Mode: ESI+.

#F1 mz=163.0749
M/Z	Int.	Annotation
95.050	11
101.063	11
103.054	13
105.033	532	C7H5O+
106.038	39
131.046	20
163.075	999	C10H11O2+ (precursor)
Interpretation: Composition C10H11O2+; not identified further. May be an in-source fragment. Elutes at 4.2 min.

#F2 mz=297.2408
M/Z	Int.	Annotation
85.062	90
95.085	237	C7H11+
97.102	85	C7H13+
99.049	107
109.100	80	C8H13+
119.085	92	C9H11+
120.086	123
121.101	125	C9H13+
123.081	153
123.118	112
133.101	90	C10H13+
135.116	249	C10H15+
147.116	89	C11H15+
149.133	101	C11H17+
151.111	198	C10H15O+
175.153	99
177.165	85
179.104	185
181.122	126	C11H17O2+
186.162	91
187.158	86
189.118	88
189.135	80
189.165	95
235.207	108
243.208	83	C18H27+
261.184	193
261.221	184	C18H29O+
277.218	370
278.223	118
279.186	114
279.230	999	C18H31O2+
280.230	199
281.210	860	C17H29O3+
295.229	326
297.242	737	C18H33O3+ (precursor)
Interpretation: Composition C18H33O3+; not identified further. Elutes at 5.5 min.

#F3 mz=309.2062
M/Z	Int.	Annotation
95.083	101
99.078	109
101.060	140	C5H9O2+
109.104	118
111.113	82
115.075	177	C6H11O2+
117.090	201	C6H13O2+
123.079	92	C8H11O+
125.103	138
131.085	127	C10H11+
135.116	104	C10H15+
141.092	99
151.078	96
151.114	134
155.069	92	C8H11O3+
157.102	100	C12H13+
157.117	87
161.092	144
163.112	108	C11H15O+
177.125	103
193.125	226
211.169	123	C13H23O2+
220.896	93
227.175	90
235.083	104
245.072	92
245.189	145	C17H25O+
273.186	199
275.197	108
291.196	999	C18H27O3+
292.193	132
293.174	171	C17H25O4+
293.211	252
307.191	210
307.225	101
309.206	373	C18H29O4+ (precursor)
Interpretation: Composition C18H29O4+; not identified further. Elutes at 5.4 min.

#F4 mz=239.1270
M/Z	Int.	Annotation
105.033	341	C7H5O+
106.037	27
163.075	999	C10H11O2+
164.078	123
Interpretation: Ion C13H19O4+, likely [M+H]+ of C13H18O4; structure open. Likely class: Benzene and substituted derivatives. Elutes at 4.1 min.
Structure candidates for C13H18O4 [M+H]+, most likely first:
- 0.30 1-(2-hydroxypropoxy)propan-2-yl benzoate, CC(O)COCC(C)OC(=O)c1ccccc1
- 0.12 3-(3-hydroxypropoxy)propyl benzoate, O=C(OCCCOCCCO)c1ccccc1
- 0.06 2-(2-hydroxypropoxy)propyl benzoate, CC(O)COC(C)COC(=O)c1ccccc1
- 0.06 1-(1-hydroxypropan-2-yloxy)propan-2-yl benzoate, CC(CO)OCC(C)OC(=O)c1ccccc1
- 0.03 2-(1-hydroxypropan-2-yloxy)propyl benzoate, CC(CO)OC(C)COC(=O)c1ccccc1
- 0.43 none of these

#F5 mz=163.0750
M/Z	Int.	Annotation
105.033	509	C7H5O+
106.037	30
163.075	999	C10H11O2+ (precursor)
Interpretation: Composition C10H11O2+; not identified further. May be an in-source fragment. Elutes at 6.1 min.

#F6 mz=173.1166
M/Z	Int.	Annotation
89.024	32
93.070	85	C7H9+
95.048	34
95.085	746	C7H11+
96.088	72
96.117	34
99.045	43
101.059	30
109.061	32
109.101	235	C8H13+
110.106	38
113.061	49
113.095	479	C7H13O+
114.101	30
116.068	20
119.086	80	C9H11+
119.120	27
127.112	91	C8H15O+
128.067	21
137.095	243	C9H13O+
138.098	43
155.106	999	C9H15O2+
156.109	122
173.115	90	C9H17O3+ (precursor)
Interpretation: Ion C9H17O3+, likely [M+H]+ of C9H16O3; structure open. Elutes at 3.7 min.

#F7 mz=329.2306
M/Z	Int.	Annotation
93.070	54	C7H9+
97.066	55
97.098	45
99.080	71	C6H11O+
107.086	48	C8H11+
109.101	148	C8H13+
125.095	75	C8H13O+
135.115	42	C10H15+
137.096	50	C9H13O+
139.113	159
149.059	75	C9H9O2+
149.095	93	C10H13O+
155.105	185	C9H15O2+
157.121	475	C9H17O2+
158.124	47
159.113	44
163.112	40
173.115	235	C9H17O3+
177.126	72	C12H17O+
181.085	42
189.112	76	C9H17O4+
195.136	124	C12H19O2+
211.131	199	C12H19O3+
223.139	50
267.159	57	C15H23O4+
273.184	65
275.199	136	C18H27O2+
291.201	76
293.210	999	C18H29O3+
294.214	194
295.192	65
295.226	60
309.200	57
311.221	547	C18H31O4+
312.226	124
313.203	51
Interpretation: Ion C18H33O5+, likely [M+H]+ of C18H32O5; structure open. Elutes at 4.6 min.

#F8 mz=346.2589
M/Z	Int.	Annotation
107.085	62	C8H11+
109.099	50
123.079	27
125.096	90	C8H13O+
127.077	25
127.112	29
139.079	31
141.089	41
155.107	64	C9H15O2+
165.128	45	C11H17O+
167.106	35
169.121	46	C10H17O2+
173.135	32
175.105	25
175.145	49
189.126	79	C13H17O+
193.161	44
207.135	31
209.153	63
211.169	114	C13H23O2+
212.173	34
227.161	33
257.192	25
275.198	78	C18H27O2+
276.206	30
291.192	38
293.210	254	C18H29O3+
294.217	68
309.167	48
309.205	94
310.210	42
311.221	999	C18H31O4+
312.226	165
327.180	108
327.223	27
346.262	32
Interpretation: Ion C18H36NO5+, likely [M+NH4]+ of C18H32O5; structure open. Elutes at 3.9 min.

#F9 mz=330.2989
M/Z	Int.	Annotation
120.102	61	C5H14NO2+
149.059	80
254.247	999	C16H32NO+
255.250	202
330.300	472	C19H40NO3+ (precursor)
Interpretation: Ion C19H40NO3+, likely [M+H]+ of C19H39NO3; structure open. Likely class: Fatty Acyls. Elutes at 6.6 min.

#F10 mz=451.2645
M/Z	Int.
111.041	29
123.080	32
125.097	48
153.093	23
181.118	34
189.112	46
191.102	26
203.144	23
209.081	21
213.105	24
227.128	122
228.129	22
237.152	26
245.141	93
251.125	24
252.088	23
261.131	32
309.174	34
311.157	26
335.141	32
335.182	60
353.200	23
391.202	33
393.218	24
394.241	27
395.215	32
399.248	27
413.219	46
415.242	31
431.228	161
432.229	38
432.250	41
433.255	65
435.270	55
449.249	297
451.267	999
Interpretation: No annotation. Elutes at 3.9 min.

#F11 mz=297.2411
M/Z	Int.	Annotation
85.065	29
91.053	41	C7H7+
95.085	103	C7H11+
97.100	75	C7H13+
99.076	50
109.067	31
109.101	103	C8H13+
111.115	30
121.101	29
123.118	125
125.095	35
127.110	57
128.115	32
135.117	80	C10H15+
137.061	28
137.130	27
139.110	37
141.122	30
147.115	54
149.127	33
151.150	34
153.126	41	C10H17O+
155.142	68	C10H19O+
165.128	59	C11H17O+
169.122	457	C10H17O2+
170.127	62
173.129	28
199.077	27
201.156	26
209.151	72
251.232	52
252.241	29
277.216	101
279.231	999	C18H31O2+
280.235	276
281.234	28
Interpretation: Composition C18H33O3+; not identified further. Elutes at 6.6 min.

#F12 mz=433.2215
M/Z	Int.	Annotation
107.049	332	C7H7O+
108.051	31
121.064	25
131.048	166	C9H7O+
133.063	36
145.063	23
147.079	84	C10H11O+
149.059	37
159.078	34
173.058	44	C11H9O2+
173.095	101	C12H13O+
185.058	28
187.074	34
187.111	154	C13H15O+
188.113	20
189.126	61	C13H17O+
203.069	86	C12H11O3+
213.127	80	C15H17O+
239.093	37
243.099	36
307.168	999	C21H23O2+
308.171	190
319.171	26
333.183	29
349.178	209	C23H25O3+
350.184	48
361.179	322	C24H25O3+
362.184	74
379.190	96	C24H27O4+
379.244	20
380.190	26
415.208	30
433.221	30	C24H33O7+ (precursor)
Interpretation: Ion C24H33O7+, likely [M+H]+ of C24H32O7; structure open. Elutes at 3.8 min.

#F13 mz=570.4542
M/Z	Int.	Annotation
85.101	18	C6H13+
89.060	67	C4H9O2+
111.080	19	C7H11O+
111.116	17	C8H15+
113.134	18
117.088	15
125.098	16
133.086	196	C6H13O3+
149.133	25	C11H17+
155.105	20	C9H15O2+
177.111	103	C8H17O4+
221.133	34	C17H17+
227.125	35	C12H19O4+
238.150	17
239.146	25	C10H23O6+
271.257	22
315.284	25
327.226	17
371.223	53	C16H35O9+
383.243	28
385.263	17
411.236	27
487.343	20
488.367	20
537.358	16
551.416	30
553.430	370	C29H61O9+
554.432	78
555.352	22
555.435	21
567.219	16
567.342	35
567.408	21
568.359	30
568.445	43
570.457	999	C29H64NO9+ (precursor)
Interpretation: Ion C29H64NO9+, likely [M+NH4]+ of C29H60O9; structure open. Likely class: Organooxygen compounds. Elutes at 6.8 min.
Structure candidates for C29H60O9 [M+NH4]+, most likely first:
- 0.33 CCCCCCCCCCCCCOCCOCCOCCOCCOCCOCCOCCOCCO
- 0.07 CC(C)CCCCCCCCCCOCCOCCOCCOCCOCCOCCOCCOCCO
- 0.60 none of these

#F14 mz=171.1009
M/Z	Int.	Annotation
79.054	13	C6H7+
81.036	8
85.031	8
85.063	25	C5H9O+
91.053	14	C7H7+
93.069	67	C7H9+
93.091	17
95.054	8
97.029	10	C5H5O2+
97.101	27	C7H13+
99.013	7
99.044	186	C5H7O2+
99.066	11
100.046	14
101.024	108	C4H5O3+
105.069	7
107.085	132	C8H11+
109.067	11
109.100	7
111.045	99	C6H7O2+
111.081	18
115.042	15
115.060	8
119.034	13
123.049	8
125.063	6
125.095	132	C8H13O+
126.100	10
129.064	8
135.079	35	C9H11O+
136.081	21
143.070	7
144.110	7
153.091	55	C9H13O2+
153.129	12
171.101	999	C9H15O3+ (precursor)
Interpretation: Composition C9H15O3+; not identified further. May be an in-source fragment. Elutes at 4.2 min.

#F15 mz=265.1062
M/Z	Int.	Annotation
95.050	79
99.045	224	C5H7O2+
107.082	179
111.075	69
117.068	222	C9H9+
118.070	80
123.079	197	C8H11O+
128.082	98
145.066	237
156.057	75
161.058	82	C10H9O2+
163.112	238	C11H15O+
173.058	644	C11H9O2+
174.062	108
175.128	70
176.076	109
189.132	179
190.064	340
191.070	88
203.075	82
205.058	96
205.085	999	C12H13O3+
206.087	147
207.101	304	C12H15O3+
208.101	163
217.087	603
218.094	75
223.100	114
235.097	128	C13H15O4+
247.095	205	C14H15O4+
247.139	180
247.168	108
249.112	107
249.149	226
252.142	104
265.105	389	C14H17O5+ (precursor)
Interpretation: Composition C14H17O5+; not identified further. Elutes at 3.8 min.

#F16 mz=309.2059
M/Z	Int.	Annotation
99.044	148	C5H7O2+
99.079	88	C6H11O+
105.070	70	C8H9+
109.067	90
111.081	99
121.099	97
127.112	108	C8H15O+
135.120	88
141.091	134	C8H13O2+
157.120	67
165.092	91
167.108	80
175.133	75	C9H19O3+
193.156	118
195.134	90
205.122	245	C13H17O2+
206.130	85	C13H18O2+•
209.154	113	C13H21O2+
210.154	63
211.168	92	C13H23O2+
212.127	72
223.132	156	C13H19O3+
227.162	84	C13H23O3+
235.170	68	C15H23O2+
267.164	101
273.185	173	C18H25O2+
275.196	131
291.156	72
291.193	648	C18H27O3+
292.200	92	C18H28O3+•
293.183	65
293.212	186
307.152	94
307.188	239
307.223	69
309.205	999	C18H29O4+ (precursor)
Interpretation: Composition C18H29O4+; not identified further. Elutes at 4.2 min.

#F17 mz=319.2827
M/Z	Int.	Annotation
85.102	57	C6H13+
89.059	365
107.071	37
111.118	38
133.085	304
134.087	26
151.095	999	C6H15O4+
152.100	65
169.196	62
217.195	28
257.251	45
258.246	25
282.255	20
283.247	21
319.283	456	C18H39O4+ (precursor)
Interpretation: Composition C18H39O4+; not identified further. Elutes at 6.0 min.

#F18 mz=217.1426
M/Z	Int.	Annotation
83.083	7
89.062	8
93.070	13	C7H9+
97.101	42	C7H13+
107.084	26	C8H11+
108.088	8
109.062	6
117.071	7
125.095	187	C8H13O+
126.096	18
127.107	8
129.126	7
135.083	36
141.093	14
143.107	15	C8H15O2+
153.090	63	C9H13O2+
155.109	6
160.124	8
163.146	6
171.099	18
171.137	53	C10H19O2+
172.151	6
173.078	10
181.120	12	C11H17O2+
182.123	11
183.098	12
189.112	89	C9H17O4+
189.231	7
199.093	12
199.134	48
199.164	7
200.115	7
201.096	7
201.149	12
207.070	6
217.143	999	C11H21O4+ (precursor)
Interpretation: Composition C11H21O4+; not identified further. Elutes at 4.5 min.

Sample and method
Source given for the study: Homo sapiens
Acquired on: maXis
Preparation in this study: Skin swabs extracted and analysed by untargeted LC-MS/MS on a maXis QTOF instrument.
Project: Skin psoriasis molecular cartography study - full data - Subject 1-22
